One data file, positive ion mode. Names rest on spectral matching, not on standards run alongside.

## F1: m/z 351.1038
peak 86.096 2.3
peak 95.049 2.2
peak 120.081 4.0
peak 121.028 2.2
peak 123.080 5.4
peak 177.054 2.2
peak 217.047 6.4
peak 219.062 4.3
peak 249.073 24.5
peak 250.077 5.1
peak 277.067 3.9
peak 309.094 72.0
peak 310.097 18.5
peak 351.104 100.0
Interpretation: Ion C15H20NaO8+, likely [M+Na]+ of C15H20O8; structure open. Confidence 0.92. It comes off at 167 s.
Peak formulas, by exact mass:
  351.104 = C15H20NaO8+ precursor
  309.094 = C13H18NaO7+ (C2H2O lost)
  277.067 = C12H14NaO6+ (C3H6O2 lost)
  249.073 = C11H14NaO5+ (C4H6O3 lost)
  219.062 = C10H12NaO4+ (C5H8O4 lost)
  217.047 = C10H10NaO4+ (C5H10O4 lost)
  123.080 = C8H11O+

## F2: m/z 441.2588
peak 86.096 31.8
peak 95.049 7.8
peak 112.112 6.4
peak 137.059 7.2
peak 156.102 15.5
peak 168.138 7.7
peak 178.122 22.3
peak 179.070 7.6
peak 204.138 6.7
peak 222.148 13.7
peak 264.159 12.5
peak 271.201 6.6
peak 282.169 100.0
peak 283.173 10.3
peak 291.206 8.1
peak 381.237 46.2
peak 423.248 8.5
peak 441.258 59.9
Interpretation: Best formula C22H36N2O7 as [M+H]+; not identified further. It comes off at 222 s.
Peak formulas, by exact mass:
  441.258 = C22H37N2O7+ precursor
  423.248 = C22H35N2O6+ (H2O lost)
  381.237 = C20H33N2O5+ (C2H4O2 lost)
  291.206 = C17H27N2O2+ (C5H10O5 lost)
  282.169 = C15H24NO4+ (C7H13NO3 lost)
  271.201 = C14H27N2O3+ (C8H10O4 lost)
  264.159 = C15H22NO3+ (C7H15NO4 lost)
  222.148 = C13H20NO2+
  204.138 = C13H18NO+
  179.070 = C10H11O3+
  178.122 = C11H16NO+
  168.138 = C10H18NO+
  156.102 = C8H14NO2+
  137.059 = C8H9O2+
  112.112 = C7H14N+
  95.049 = C6H7O+
  86.096 = C5H12N+

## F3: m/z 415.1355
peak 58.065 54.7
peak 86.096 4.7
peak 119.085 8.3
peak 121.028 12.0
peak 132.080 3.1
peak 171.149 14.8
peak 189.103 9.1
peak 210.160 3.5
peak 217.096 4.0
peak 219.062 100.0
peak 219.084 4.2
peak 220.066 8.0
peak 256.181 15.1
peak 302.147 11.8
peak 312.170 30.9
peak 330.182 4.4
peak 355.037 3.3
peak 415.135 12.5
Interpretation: Ion formula C20H24NaO8+; adduct and structure open. Confidence 0.93. It comes off at 124 s.
Peak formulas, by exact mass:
  415.135 = C20H24NaO8+ precursor
  219.084 = C7H16NaO6+ (C13H8O2 lost)
  219.062 = C10H12NaO4+ (C10H12O4 lost)
  121.028 = C7H5O2+
  119.085 = C9H11+

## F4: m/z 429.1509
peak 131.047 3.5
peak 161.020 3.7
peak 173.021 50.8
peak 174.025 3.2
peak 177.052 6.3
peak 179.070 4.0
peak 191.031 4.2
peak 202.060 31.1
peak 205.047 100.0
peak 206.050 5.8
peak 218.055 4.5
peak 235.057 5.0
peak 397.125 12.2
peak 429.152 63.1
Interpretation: Ion C21H26NaO8+, likely [M+Na]+ of C21H26O8; structure open. Confidence 0.99. It comes off at 219 s.
Peak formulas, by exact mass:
  429.152 = C21H26NaO8+ precursor
  397.125 = C20H22NaO7+ (CH4O lost)
  235.057 = C10H12NaO5+ (C11H14O3 lost)
  205.047 = C9H10NaO4+
  202.060 = C10H11NaO3+•
  191.031 = C8H8NaO4+
  179.070 = C10H11O3+
  177.052 = C8H10NaO3+
  173.021 = C8H6NaO3+

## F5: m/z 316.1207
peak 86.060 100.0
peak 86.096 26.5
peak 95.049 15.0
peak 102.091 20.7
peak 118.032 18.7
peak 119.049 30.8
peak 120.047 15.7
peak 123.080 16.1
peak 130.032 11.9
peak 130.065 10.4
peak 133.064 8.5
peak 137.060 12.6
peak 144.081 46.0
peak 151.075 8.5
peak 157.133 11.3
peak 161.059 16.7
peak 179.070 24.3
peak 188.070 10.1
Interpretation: Ion C14H22NO5S+, likely [M+H]+ of C14H21NO5S; structure open. Confidence 0.80. It comes off at 180 s.
Peak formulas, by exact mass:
  188.070 = C11H10NO2+ (C3H12O3S lost)
  179.070 = C10H11O3+ (C4H11NO2S lost)
  161.059 = C10H9O2+ (C4H13NO3S lost)
  151.075 = C9H11O2+ (C5H11NO3S lost)
  144.081 = C10H10N+ (C4H12O5S lost)
  137.060 = C8H9O2+ (C6H13NO3S lost)
  133.064 = C9H9O+ (C5H13NO4S lost)
  130.065 = C9H8N+ (C5H14O5S lost)
  130.032 = C5H8NOS+ (C9H14O4 lost)
  123.080 = C8H11O+ (C6H11NO4S lost)
  120.047 = C4H10NOS+ (C10H12O4 lost)
  119.049 = C8H7O+ (C6H15NO4S lost)
  118.032 = C4H8NOS+ (C10H14O4 lost)
  102.091 = C5H12NO+
  95.049 = C6H7O+
  86.096 = C5H12N+
  86.060 = C4H8NO+

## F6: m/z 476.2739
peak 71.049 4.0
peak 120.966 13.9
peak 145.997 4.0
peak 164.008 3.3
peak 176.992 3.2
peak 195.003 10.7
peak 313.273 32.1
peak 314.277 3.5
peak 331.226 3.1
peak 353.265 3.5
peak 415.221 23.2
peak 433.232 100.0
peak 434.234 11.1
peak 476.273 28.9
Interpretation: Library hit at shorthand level: LPE 16:0 | C21H44NO7P | [M+Na]+. Branching and the place of the chain on the backbone are not determined. (lysophosphatidylethanolamine). It comes off at 384 s.
Peak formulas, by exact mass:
  476.273 = C21H44NNaO7P+ precursor
  433.232 = C19H39NaO7P+ (C2H5N lost)
  415.221 = C19H37NaO6P+ (C2H7NO lost)
  353.265 = C19H38NaO4+ (C2H6NO3P lost)
  313.273 = C19H37O3+ (C2H7NNaO4P lost)
  195.003 = C3H9NaO6P+
  176.992 = C3H7NaO5P+
  164.008 = C2H8NNaO4P+
  145.997 = C2H6NNaO3P+

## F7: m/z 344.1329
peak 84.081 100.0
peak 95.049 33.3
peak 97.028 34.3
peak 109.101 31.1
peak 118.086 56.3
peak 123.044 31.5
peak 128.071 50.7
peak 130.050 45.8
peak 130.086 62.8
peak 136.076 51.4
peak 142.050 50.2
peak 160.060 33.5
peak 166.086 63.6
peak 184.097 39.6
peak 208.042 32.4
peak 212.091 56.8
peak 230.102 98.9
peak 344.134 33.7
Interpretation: Ion formula C15H22NO8+; adduct and structure open. Confidence 0.98. It comes off at 48 s.
Peak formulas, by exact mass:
  344.134 = C15H22NO8+ precursor
  230.102 = C10H16NO5+ (C5H6O3 lost)
  212.091 = C10H14NO4+ (C5H8O4 lost)
  184.097 = C9H14NO3+ (C6H8O5 lost)
  166.086 = C9H12NO2+ (C6H10O6 lost)
  160.060 = C6H10NO4+ (C9H12O4 lost)
  142.050 = C6H8NO3+
  136.076 = C8H10NO+
  130.086 = C6H12NO2+
  130.050 = C5H8NO3+
  128.071 = C6H10NO2+
  123.044 = C7H7O2+
  118.086 = C5H12NO2+
  109.101 = C8H13+
  97.028 = C5H5O2+
  95.049 = C6H7O+
  84.081 = C5H10N+

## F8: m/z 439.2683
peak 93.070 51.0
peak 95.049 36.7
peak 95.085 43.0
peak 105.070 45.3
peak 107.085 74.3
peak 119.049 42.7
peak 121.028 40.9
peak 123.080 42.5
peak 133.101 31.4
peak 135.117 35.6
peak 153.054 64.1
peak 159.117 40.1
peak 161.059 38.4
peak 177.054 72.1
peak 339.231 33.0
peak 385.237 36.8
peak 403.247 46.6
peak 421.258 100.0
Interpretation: Ion formula C24H39O7+; adduct and structure open. Confidence 0.94. It comes off at 241 s.
Peak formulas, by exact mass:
  421.258 = C24H37O6+ (H2O lost)
  403.247 = C24H35O5+ (2 H2O lost)
  385.237 = C24H33O4+ (3 H2O lost)
  339.231 = C23H31O2+ (CH8O5 lost)
  177.054 = C10H9O3+
  161.059 = C10H9O2+
  159.117 = C12H15+
  153.054 = C8H9O3+
  135.117 = C10H15+
  133.101 = C10H13+
  123.080 = C8H11O+
  121.028 = C7H5O2+
  119.049 = C8H7O+
  107.085 = C8H11+
  105.070 = C8H9+
  95.085 = C7H11+
  95.049 = C6H7O+
  93.070 = C7H9+

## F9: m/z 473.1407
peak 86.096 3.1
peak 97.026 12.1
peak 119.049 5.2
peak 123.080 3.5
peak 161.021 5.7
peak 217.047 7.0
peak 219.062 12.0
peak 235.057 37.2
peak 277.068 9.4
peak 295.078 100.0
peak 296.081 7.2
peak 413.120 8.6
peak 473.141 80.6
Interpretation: Ion C22H26NaO10+, likely [M+Na]+ of C22H26O10; structure open. Confidence 0.98. It comes off at 238 s.
Peak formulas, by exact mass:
  473.141 = C22H26NaO10+ precursor
  413.120 = C20H22NaO8+ (C2H4O2 lost)
  295.078 = C12H16NaO7+ (C10H10O3 lost)
  277.068 = C12H14NaO6+ (C10H12O4 lost)
  235.057 = C10H12NaO5+
  219.062 = C10H12NaO4+
  217.047 = C10H10NaO4+
  161.021 = C7H6NaO3+
  119.049 = C8H7O+
  97.026 = C3H6NaO2+

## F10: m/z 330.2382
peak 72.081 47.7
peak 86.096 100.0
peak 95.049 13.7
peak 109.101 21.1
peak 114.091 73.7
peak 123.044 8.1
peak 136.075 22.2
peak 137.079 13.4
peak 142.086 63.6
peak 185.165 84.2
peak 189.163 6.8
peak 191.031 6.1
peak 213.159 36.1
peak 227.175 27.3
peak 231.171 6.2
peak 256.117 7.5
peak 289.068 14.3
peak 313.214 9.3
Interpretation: Ion C16H32N3O4+, likely [M+H]+ of C16H31N3O4; structure open. Confidence 0.82. It comes off at 153 s.
Candidates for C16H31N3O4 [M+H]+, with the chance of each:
  Leu-Val-Val, CC(C)CC(N)C(=O)NC(C(=O)NC(C(=O)O)C(C)C)C(C)C: 0.06
  Ile-Val-Val, CCC(C)C(N)C(=O)NC(C(=O)NC(C(=O)O)C(C)C)C(C)C: 0.05
  other: 0.89
Peak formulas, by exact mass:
  231.171 = C11H23N2O3+ (C5H9NO lost)
  227.175 = C12H23N2O2+ (C4H9NO2 lost)
  213.159 = C11H21N2O2+ (C5H11NO2 lost)
  189.163 = C14H21+ (C2H11N3O4 lost)
  185.165 = C10H21N2O+ (C6H11NO3 lost)
  142.086 = C7H12NO2+ (C9H20N2O2 lost)
  136.075 = C8H10NO+ (C8H22N2O3 lost)
  123.044 = C7H7O2+
  114.091 = C6H12NO+
  109.101 = C8H13+
  95.049 = C6H7O+
  86.096 = C5H12N+
  72.081 = C4H10N+

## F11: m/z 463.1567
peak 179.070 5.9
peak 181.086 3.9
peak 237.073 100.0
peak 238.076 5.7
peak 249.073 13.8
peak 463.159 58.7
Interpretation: Ion C21H28NaO10+, likely [M+Na]+ of C21H28O10; structure open. Likely class: Prenol lipids. Confidence 0.97. It comes off at 218 s.
Peak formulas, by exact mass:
  463.159 = C21H28NaO10+ precursor
  249.073 = C11H14NaO5+
  237.073 = C10H14NaO5+
  179.070 = C10H11O3+

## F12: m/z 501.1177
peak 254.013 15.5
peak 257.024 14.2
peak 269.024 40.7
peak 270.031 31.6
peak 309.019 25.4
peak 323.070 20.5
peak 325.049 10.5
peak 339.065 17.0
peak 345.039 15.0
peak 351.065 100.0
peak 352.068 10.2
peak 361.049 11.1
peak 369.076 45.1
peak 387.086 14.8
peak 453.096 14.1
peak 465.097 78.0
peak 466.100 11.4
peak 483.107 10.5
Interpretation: C19H15F2N10O5+ fits the precursor and fragments; [M+H]+ of C19H14F2N10O5. Structure not assigned. It comes off at 265 s.
Peak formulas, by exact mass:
  483.107 = C19H13F2N10O4+ (H2O lost)
  465.097 = C19H11F2N10O3+ (2 H2O lost)
  453.096 = C18H11F2N10O3+ (CH4O2 lost)
  369.076 = C14H7F2N10O+ (C5H8O4 lost)
  361.049 = C14H7F2N6O4+ (C5H8N4O lost)
  339.065 = C13H5F2N10+ (C6H10O5 lost)

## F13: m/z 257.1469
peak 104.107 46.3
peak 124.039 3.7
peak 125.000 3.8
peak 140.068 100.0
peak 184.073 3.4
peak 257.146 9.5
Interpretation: Ion formula C10H22N2NaO4+; adduct and structure open. Likely class: Carboxylic acids and derivatives. Confidence 0.93. It comes off at 17 s.
Peak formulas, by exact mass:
  257.146 = C10H22N2NaO4+ precursor
  140.068 = C5H11NNaO2+ (C5H11NO2 lost)
  104.107 = C5H14NO+ (C5H8NNaO3 lost)

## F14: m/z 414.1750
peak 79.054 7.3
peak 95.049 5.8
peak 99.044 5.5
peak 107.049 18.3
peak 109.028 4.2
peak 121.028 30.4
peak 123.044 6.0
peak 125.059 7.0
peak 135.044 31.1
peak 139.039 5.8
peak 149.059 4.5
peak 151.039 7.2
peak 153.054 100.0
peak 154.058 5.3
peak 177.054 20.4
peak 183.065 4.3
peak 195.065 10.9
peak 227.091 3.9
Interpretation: Ion C19H28NO9+, likely [M+NH4]+ of C19H24O9; structure open. Confidence 0.99. It comes off at 233 s.
Peak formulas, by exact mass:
  195.065 = C10H11O4+
  183.065 = C9H11O4+
  177.054 = C10H9O3+
  153.054 = C8H9O3+
  151.039 = C8H7O3+
  149.059 = C9H9O2+
  139.039 = C7H7O3+
  135.044 = C8H7O2+
  125.059 = C7H9O2+
  123.044 = C7H7O2+
  121.028 = C7H5O2+
  109.028 = C6H5O2+
  107.049 = C7H7O+
  99.044 = C5H7O2+
  95.049 = C6H7O+
  79.054 = C6H7+

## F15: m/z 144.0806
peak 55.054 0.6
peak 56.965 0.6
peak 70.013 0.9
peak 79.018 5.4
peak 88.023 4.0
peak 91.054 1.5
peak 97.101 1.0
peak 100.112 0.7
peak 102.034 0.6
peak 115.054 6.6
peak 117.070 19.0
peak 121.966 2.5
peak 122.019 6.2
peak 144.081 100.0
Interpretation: Ion formula C10H10N+; adduct and structure open. Confidence 1.00. It comes off at 208 s.
Peak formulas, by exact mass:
  144.081 = C10H10N+ precursor
  117.070 = C9H9+ (HCN lost)
  115.054 = C9H7+ (CH3N lost)
  91.054 = C7H7+ (C3H3N lost)

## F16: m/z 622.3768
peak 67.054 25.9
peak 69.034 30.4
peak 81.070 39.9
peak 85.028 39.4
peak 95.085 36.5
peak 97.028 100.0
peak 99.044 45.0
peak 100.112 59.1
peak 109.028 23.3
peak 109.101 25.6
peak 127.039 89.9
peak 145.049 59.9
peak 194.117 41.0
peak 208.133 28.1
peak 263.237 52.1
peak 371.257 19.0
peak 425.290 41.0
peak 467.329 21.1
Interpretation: Ion formula C30H56NO12+; adduct and structure open. Confidence 1.00. It comes off at 383 s.
Peak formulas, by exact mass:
  425.290 = C24H41O6+ (C6H15NO6 lost)
  263.237 = C18H31O+
  208.133 = C12H18NO2+
  194.117 = C11H16NO2+
  145.049 = C6H9O4+
  127.039 = C6H7O3+
  109.101 = C8H13+
  109.028 = C6H5O2+
  99.044 = C5H7O2+
  97.028 = C5H5O2+
  95.085 = C7H11+
  85.028 = C4H5O2+
  81.070 = C6H9+
  69.034 = C4H5O+
  67.054 = C5H7+

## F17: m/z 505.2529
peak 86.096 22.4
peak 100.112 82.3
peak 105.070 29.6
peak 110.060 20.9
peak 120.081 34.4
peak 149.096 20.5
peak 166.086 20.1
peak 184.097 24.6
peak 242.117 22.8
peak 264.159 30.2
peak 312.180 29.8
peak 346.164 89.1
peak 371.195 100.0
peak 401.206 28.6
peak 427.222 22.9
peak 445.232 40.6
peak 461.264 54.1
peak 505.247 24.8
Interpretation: Ion formula C26H37N2O8+; adduct and structure open. Confidence 0.92. It comes off at 296 s.
Peak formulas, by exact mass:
  461.264 = C25H37N2O6+ (CO2 lost)
  445.232 = C24H33N2O6+ (C2H4O2 lost)
  427.222 = C24H31N2O5+ (C2H6O3 lost)
  401.206 = C22H29N2O5+ (C4H8O3 lost)
  371.195 = C21H27N2O4+ (C5H10O4 lost)
  346.164 = C19H24NO5+ (C7H13NO3 lost)
  312.180 = C16H26NO5+ (C10H11NO3 lost)
  264.159 = C15H22NO3+
  242.117 = C15H16NO2+
  184.097 = C9H14NO3+
  166.086 = C9H12NO2+
  149.096 = C10H13O+
  120.081 = C8H10N+
  110.060 = C6H8NO+
  105.070 = C8H9+
  100.112 = C6H14N+
  86.096 = C5H12N+

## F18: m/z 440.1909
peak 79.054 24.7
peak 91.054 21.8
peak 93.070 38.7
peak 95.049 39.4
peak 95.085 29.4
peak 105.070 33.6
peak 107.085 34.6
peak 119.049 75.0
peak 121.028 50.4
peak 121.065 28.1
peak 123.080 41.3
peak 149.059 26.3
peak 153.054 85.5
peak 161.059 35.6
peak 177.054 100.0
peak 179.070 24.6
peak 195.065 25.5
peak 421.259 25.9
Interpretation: Ion C21H30NO9+, likely [M+NH4]+ of C21H26O9; structure open. Confidence 0.96. It comes off at 240 s.
Peak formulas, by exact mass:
  195.065 = C10H11O4+
  179.070 = C10H11O3+
  177.054 = C10H9O3+
  161.059 = C10H9O2+
  153.054 = C8H9O3+
  149.059 = C9H9O2+
  123.080 = C8H11O+
  121.065 = C8H9O+
  121.028 = C7H5O2+
  119.049 = C8H7O+
  107.085 = C8H11+
  105.070 = C8H9+
  95.085 = C7H11+
  95.049 = C6H7O+
  93.070 = C7H9+
  91.054 = C7H7+
  79.054 = C6H7+

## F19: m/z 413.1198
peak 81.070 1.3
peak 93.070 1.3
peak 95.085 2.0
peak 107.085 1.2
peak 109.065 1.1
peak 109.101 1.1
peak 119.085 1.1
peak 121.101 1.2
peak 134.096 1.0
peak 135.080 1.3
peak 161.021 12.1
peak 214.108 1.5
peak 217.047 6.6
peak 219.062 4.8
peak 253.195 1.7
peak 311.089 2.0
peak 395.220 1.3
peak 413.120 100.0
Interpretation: Ion C20H22NaO8+, likely [M+Na]+ of C20H22O8; structure open. Confidence 0.91. It comes off at 282 s.
Peak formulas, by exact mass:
  413.120 = C20H22NaO8+ precursor
  311.089 = C16H16NaO5+ (C4H6O3 lost)
  219.062 = C10H12NaO4+ (C10H10O4 lost)
  217.047 = C10H10NaO4+ (C10H12O4 lost)
  161.021 = C7H6NaO3+
  135.080 = C9H11O+
  121.101 = C9H13+
  119.085 = C9H11+
  109.101 = C8H13+
  109.065 = C7H9O+
  107.085 = C8H11+
  95.085 = C7H11+
  93.070 = C7H9+
  81.070 = C6H9+

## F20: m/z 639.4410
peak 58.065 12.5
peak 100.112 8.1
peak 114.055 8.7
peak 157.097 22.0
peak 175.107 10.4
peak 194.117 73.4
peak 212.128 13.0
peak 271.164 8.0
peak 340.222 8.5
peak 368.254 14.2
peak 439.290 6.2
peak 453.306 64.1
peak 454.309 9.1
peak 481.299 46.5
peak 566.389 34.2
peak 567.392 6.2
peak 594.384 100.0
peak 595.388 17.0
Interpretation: Best ion formula, uncertain: C32H59N6O7+. Confidence 0.63. It comes off at 324 s.
Peak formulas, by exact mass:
  594.384 = C30H52N5O7+ (C2H7N lost)
  566.389 = C29H52N5O6+ (C3H7NO lost)
  481.299 = C24H41N4O6+ (C8H18N2O lost)
  453.306 = C23H41N4O5+ (C9H18N2O2 lost)
  439.290 = C22H39N4O5+
  368.254 = C19H34N3O4+
  340.222 = C17H30N3O4+
  271.164 = C13H23N2O4+
  212.128 = C11H18NO3+
  194.117 = C11H16NO2+
  175.107 = C7H15N2O3+
  157.097 = C7H13N2O2+
  114.055 = C5H8NO2+
  100.112 = C6H14N+
  58.065 = C3H8N+

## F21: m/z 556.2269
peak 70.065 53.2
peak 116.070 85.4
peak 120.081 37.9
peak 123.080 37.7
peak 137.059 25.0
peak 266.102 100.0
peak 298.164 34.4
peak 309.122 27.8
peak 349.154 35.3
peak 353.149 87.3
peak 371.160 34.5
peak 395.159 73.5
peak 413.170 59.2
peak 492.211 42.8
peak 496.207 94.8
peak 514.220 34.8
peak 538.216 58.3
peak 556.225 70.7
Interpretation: Ion C28H34N3O9+, likely [M+H]+ of C28H33N3O9; structure open. Likely class: Carboxylic acids and derivatives. Confidence 0.92. It comes off at 260 s.
Peak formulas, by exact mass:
  556.225 = C28H34N3O9+ precursor
  538.216 = C28H32N3O8+ (H2O lost)
  496.207 = C26H30N3O7+ (C2H4O2 lost)
  492.211 = C27H30N3O6+ (CH2O2 + H2O lost)
  413.170 = C22H25N2O6+ (C6H9NO3 lost)
  395.159 = C22H23N2O5+ (C6H11NO4 lost)
  371.160 = C20H23N2O5+ (C8H11NO4 lost)
  353.149 = C20H21N2O4+
  349.154 = C21H21N2O3+
  309.122 = C18H17N2O3+
  298.164 = C15H24NO5+
  266.102 = C13H16NO5+
  137.059 = C8H9O2+
  123.080 = C8H11O+
  120.081 = C8H10N+
  116.070 = C5H10NO2+
  70.065 = C4H8N+

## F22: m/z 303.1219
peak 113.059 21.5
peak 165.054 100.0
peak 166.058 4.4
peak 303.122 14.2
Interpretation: Ion C17H19O5+, likely [M+H]+ of C17H18O5; structure open. Confidence 0.83. It comes off at 290 s.
Peak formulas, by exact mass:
  303.122 = C17H19O5+ precursor
  165.054 = C9H9O3+ (C8H10O2 lost)
  113.059 = C6H9O2+ (C11H10O3 lost)

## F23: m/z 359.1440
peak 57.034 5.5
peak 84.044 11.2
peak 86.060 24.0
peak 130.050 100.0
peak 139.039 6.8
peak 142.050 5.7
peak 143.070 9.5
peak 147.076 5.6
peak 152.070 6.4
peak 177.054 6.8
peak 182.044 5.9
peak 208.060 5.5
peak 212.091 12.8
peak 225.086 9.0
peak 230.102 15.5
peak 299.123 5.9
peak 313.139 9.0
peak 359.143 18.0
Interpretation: Best ion formula, uncertain: C15H23N2O8+. Likely class: Carboxylic acids and derivatives. Confidence 0.78. It comes off at 30 s.
Peak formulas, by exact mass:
  359.143 = C15H23N2O8+ precursor
  313.139 = C14H21N2O6+ (CH2O2 lost)
  299.123 = C13H19N2O6+ (C2H4O2 lost)
  230.102 = C10H16NO5+ (C5H7NO3 lost)
  225.086 = C10H13N2O4+ (C5H10O4 lost)
  212.091 = C10H14NO4+ (C5H9NO4 lost)
  208.060 = C10H10NO4+ (C5H13NO4 lost)
  182.044 = C8H8NO4+ (C7H15NO4 lost)
  177.054 = C10H9O3+ (C5H14N2O5 lost)
  152.070 = C8H10NO2+
  147.076 = C5H11N2O3+
  143.070 = C7H11O3+
  142.050 = C6H8NO3+
  139.039 = C7H7O3+
  130.050 = C5H8NO3+
  86.060 = C4H8NO+
  84.044 = C4H6NO+
  57.034 = C3H5O+

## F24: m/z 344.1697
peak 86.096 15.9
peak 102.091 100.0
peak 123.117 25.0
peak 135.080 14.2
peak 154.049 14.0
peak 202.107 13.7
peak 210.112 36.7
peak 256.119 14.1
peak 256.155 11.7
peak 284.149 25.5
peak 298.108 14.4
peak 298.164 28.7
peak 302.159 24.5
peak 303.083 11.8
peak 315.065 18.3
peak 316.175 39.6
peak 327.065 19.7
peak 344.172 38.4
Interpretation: Ion formula C16H26NO7+; adduct and structure open. Confidence 0.99. It comes off at 200 s.
Peak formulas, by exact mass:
  344.172 = C16H26NO7+ precursor
  316.175 = C15H26NO6+ (CO lost)
  302.159 = C14H24NO6+ (C2H2O lost)
  298.164 = C15H24NO5+ (CH2O2 lost)
  284.149 = C14H22NO5+ (C2H4O2 lost)
  210.112 = C11H16NO3+ (C5H10O4 lost)
  202.107 = C9H16NO4+ (C7H10O3 lost)
  154.049 = C7H8NO3+ (C9H18O4 lost)
  135.080 = C9H11O+
  123.117 = C9H15+
  102.091 = C5H12NO+
  86.096 = C5H12N+

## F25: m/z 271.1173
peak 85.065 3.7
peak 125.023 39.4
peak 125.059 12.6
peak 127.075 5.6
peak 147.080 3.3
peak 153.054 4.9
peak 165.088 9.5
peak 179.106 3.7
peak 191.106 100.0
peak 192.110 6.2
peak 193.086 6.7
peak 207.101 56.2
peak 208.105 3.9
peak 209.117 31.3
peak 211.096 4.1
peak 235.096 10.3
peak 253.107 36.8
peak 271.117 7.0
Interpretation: Ion formula C13H19O6+; adduct and structure open. Confidence 1.00. It comes off at 187 s.
Peak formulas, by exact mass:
  271.117 = C13H19O6+ precursor
  253.107 = C13H17O5+ (H2O lost)
  235.096 = C13H15O4+ (2 H2O lost)
  211.096 = C11H15O4+ (C2H4O2 lost)
  209.117 = C12H17O3+ (CH2O3 lost)
  207.101 = C12H15O3+ (CH2O2 + H2O lost)
  193.086 = C11H13O3+ (C2H6O3 lost)
  191.106 = C12H15O2+ (CH4O4 lost)
  153.054 = C8H9O3+ (C5H10O3 lost)
  127.075 = C7H11O2+ (C6H8O4 lost)
  125.059 = C7H9O2+ (C6H10O4 lost)
  125.023 = C6H5O3+ (C7H14O3 lost)

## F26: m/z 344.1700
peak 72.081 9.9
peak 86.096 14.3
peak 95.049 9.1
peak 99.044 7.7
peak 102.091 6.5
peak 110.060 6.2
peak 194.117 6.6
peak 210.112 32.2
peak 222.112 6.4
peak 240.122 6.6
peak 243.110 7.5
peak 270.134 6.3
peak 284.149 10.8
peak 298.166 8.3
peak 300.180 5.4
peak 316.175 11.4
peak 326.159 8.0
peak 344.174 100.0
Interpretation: Ion formula C16H26NO7+; adduct and structure open. Confidence 1.00. It comes off at 234 s.
Peak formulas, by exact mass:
  344.174 = C16H26NO7+ precursor
  326.159 = C16H24NO6+ (H2O lost)
  316.175 = C15H26NO6+ (CO lost)
  300.180 = C15H26NO5+ (CO2 lost)
  284.149 = C14H22NO5+ (C2H4O2 lost)
  270.134 = C13H20NO5+ (C3H6O2 lost)
  243.110 = C11H17NO5+•
  240.122 = C12H18NO4+ (C4H8O3 lost)
  222.112 = C12H16NO3+ (C4H10O4 lost)
  210.112 = C11H16NO3+ (C5H10O4 lost)
  194.117 = C11H16NO2+ (C5H10O5 lost)
  110.060 = C6H8NO+
  102.091 = C5H12NO+
  99.044 = C5H7O2+
  95.049 = C6H7O+
  86.096 = C5H12N+
  72.081 = C4H10N+

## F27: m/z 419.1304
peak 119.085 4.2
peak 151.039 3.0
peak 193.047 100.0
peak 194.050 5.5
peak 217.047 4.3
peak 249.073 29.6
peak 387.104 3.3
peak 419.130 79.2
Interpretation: Ion C19H24NaO9+, likely [M+Na]+ of C19H24O9; structure open. Confidence 0.98. It comes off at 231 s.
Peak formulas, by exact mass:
  419.130 = C19H24NaO9+ precursor
  249.073 = C11H14NaO5+ (C8H10O4 lost)
  217.047 = C10H10NaO4+
  193.047 = C8H10NaO4+
  119.085 = C9H11+

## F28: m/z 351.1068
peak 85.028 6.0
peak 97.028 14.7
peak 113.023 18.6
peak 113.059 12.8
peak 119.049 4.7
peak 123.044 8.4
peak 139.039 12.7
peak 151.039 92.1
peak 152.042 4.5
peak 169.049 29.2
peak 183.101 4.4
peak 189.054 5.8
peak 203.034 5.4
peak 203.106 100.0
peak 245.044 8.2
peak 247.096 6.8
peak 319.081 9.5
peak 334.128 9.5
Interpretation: Ion formula C17H19O8+; adduct and structure open. Confidence 0.97. It comes off at 216 s.
Peak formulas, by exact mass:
  319.081 = C16H15O7+ (CH4O lost)
  247.096 = C14H15O4+ (C3H4O4 lost)
  245.044 = C13H9O5+ (C4H10O3 lost)
  203.106 = C13H15O2+ (C4H4O6 lost)
  203.034 = C11H7O4+ (C6H12O4 lost)
  189.054 = C11H9O3+ (C6H10O5 lost)
  183.101 = C10H15O3+ (C7H4O5 lost)
  169.049 = C8H9O4+ (C9H10O4 lost)
  151.039 = C8H7O3+
  139.039 = C7H7O3+
  123.044 = C7H7O2+
  119.049 = C8H7O+
  113.059 = C6H9O2+
  113.023 = C5H5O3+
  97.028 = C5H5O2+
  85.028 = C4H5O2+

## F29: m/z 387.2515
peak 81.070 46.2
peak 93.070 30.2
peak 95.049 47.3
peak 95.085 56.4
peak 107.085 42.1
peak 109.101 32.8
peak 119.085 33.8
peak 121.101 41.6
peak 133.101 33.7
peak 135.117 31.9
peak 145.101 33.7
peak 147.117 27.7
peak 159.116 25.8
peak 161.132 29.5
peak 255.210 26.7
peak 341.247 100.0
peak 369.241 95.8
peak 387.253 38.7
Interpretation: Ion formula C24H35O4+; adduct and structure open. Confidence 0.96. It comes off at 305 s.
Peak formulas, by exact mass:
  387.253 = C24H35O4+ precursor
  369.241 = C24H33O3+ (H2O lost)
  341.247 = C23H33O2+ (CH2O2 lost)
  255.210 = C19H27+ (C5H8O4 lost)
  161.132 = C12H17+
  159.116 = C12H15+
  147.117 = C11H15+
  145.101 = C11H13+
  135.117 = C10H15+
  133.101 = C10H13+
  121.101 = C9H13+
  119.085 = C9H11+
  109.101 = C8H13+
  107.085 = C8H11+
  95.085 = C7H11+
  95.049 = C6H7O+
  93.070 = C7H9+
  81.070 = C6H9+

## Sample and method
Sample origin: Alternaria
Instrument: Q Exactive
Study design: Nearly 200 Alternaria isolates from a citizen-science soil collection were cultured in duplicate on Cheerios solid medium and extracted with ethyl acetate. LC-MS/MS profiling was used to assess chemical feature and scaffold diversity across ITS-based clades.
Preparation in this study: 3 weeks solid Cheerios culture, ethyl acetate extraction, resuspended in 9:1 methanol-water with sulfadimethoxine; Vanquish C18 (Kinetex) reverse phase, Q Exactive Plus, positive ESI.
Material: fungal culture extract
Time: 3 weeks
Method: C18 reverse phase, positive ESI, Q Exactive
Extract: ethyl acetate
Dataset: Chemical and Genetic Fungal Diversity
Keywords: LCMS, ALTERNARIA
Accession: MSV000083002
